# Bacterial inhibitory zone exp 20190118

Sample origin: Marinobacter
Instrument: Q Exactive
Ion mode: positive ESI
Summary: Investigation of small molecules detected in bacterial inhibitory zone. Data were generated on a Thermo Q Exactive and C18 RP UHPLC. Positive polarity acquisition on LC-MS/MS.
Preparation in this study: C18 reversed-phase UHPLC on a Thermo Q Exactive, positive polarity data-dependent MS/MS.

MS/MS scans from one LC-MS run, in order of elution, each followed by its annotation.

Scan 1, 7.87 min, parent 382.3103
Small, below 15%:
374.8934	364.3573	301.2355	185.1322 [C14H17+]	183.1164 [C14H15+]	173.1324 [C13H17+]	160.2032	159.1169 [C12H15+]	143.1180	143.0858 [C11H11+]	133.1008 [C10H13+]	123.0414	100.1118 [C6H14N+]	95.0856 [C7H11+]	83.0855 [C6H11+]	55.0546 [C4H7+]
Medium, 15-50%:
300.2317 [C20H30NO+ (loss of C6H10)]
Large, above 50% of base peak:
382.3105 [C26H40NO+ (precursor)]
Assignment: The ion is C26H40NO+.

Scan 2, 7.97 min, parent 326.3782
Small, below 15%:
123.0414
Medium, 15-50%:
85.1011 [C6H13+]	71.0858 [C5H11+]	57.0703 [C4H9+]
Large, above 50% of base peak:
326.3778 [C22H48N+ (precursor)]
Assignment: The ion is C22H48N+. Likely class: Organonitrogen compounds.

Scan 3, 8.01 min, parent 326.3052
Small, below 15%:
263.2370 [C18H31O+ (loss of C2H9NO)]	161.8985	149.1318 [C11H17+]	147.1177 [C11H15+]	126.9757	60.0823	55.0547 [C4H7+]	52.9067
Medium, 15-50%:
326.3047 [C20H40NO2+ (precursor)]	281.2480 [C18H33O2+ (loss of C2H7N)]	259.1745	133.1013 [C10H13+]	111.1167 [C8H15+]	109.1014 [C8H13+]	97.1012 [C7H13+]	95.0855 [C7H11+]	83.0857 [C6H11+]	81.0700 [C6H9+]	69.0702 [C5H9+]
Large, above 50% of base peak:
85.1013 [C6H13+]	71.0858 [C5H11+]	57.0705 [C4H9+]
Assignment: The ion is C20H40NO2+.

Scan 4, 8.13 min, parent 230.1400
Small, below 15%:
227.0948	216.0925	189.1135 [C10H13N4+ (loss of C2H3N)]	148.0866 [C8H10N3+ (loss of C4H6N2)]	124.0871 [C6H10N3+]	103.0332	82.0654 [C5H8N+]
Large, above 50% of base peak:
230.1402 [C12H16N5+ (precursor)]
Assignment: The ion is C12H16N5+. Likely class: Diazines.

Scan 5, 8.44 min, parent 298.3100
Small, below 15%:
256.2617	215.0766	116.1067 [C6H14NO+]	102.0914 [C5H12NO+]	85.1013 [C6H13+]	74.0964 [C4H12N+]	74.0603 [C3H8NO+]	71.0859 [C5H11+]	57.0703 [C4H9+]
Large, above 50% of base peak:
298.3110 [C19H40NO+ (precursor)]
Assignment: C19H40NO+; most likely C19H39NO as [M+H]+. No structure assigned.

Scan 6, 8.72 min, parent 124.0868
Small, below 15%:
116.9719	107.0604 [C6H7N2+ (loss of NH3)]	97.0761 [C5H9N2+ (loss of HCN)]	84.0555 [C3H6N3+ (loss of C3H4)]	84.0444	83.0605 [C4H7N2+ (loss of C2H3N)]	81.0700	79.0544	55.9347
Large, above 50% of base peak:
124.0869 [C6H10N3+ (precursor)]
Assignment: The ion is C6H10N3+. Likely class: Diazines.

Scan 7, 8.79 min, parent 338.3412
Small, below 15%:
257.2667	116.1070	102.0913 [C5H12NO+]	88.0757 [C4H10NO+]	83.0855	74.0602	71.0857	57.0703	55.0547
Large, above 50% of base peak:
338.3416 [C22H44NO+ (precursor)]	256.2634 [C16H34NO+ (loss of C6H10)]
Assignment: The ion is C22H44NO+. Likely class: Fatty Acyls.

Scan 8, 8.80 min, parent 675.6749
Small, below 15%:
287.8811	128.9715	107.0317	98.0245 [C4H4NO2+]	91.8678
Medium, 15-50%:
339.3456	256.2637 [C16H34NO+]
Large, above 50% of base peak:
338.3417 [C22H44NO+]
Assignment: The ion is C44H87N2O2+.
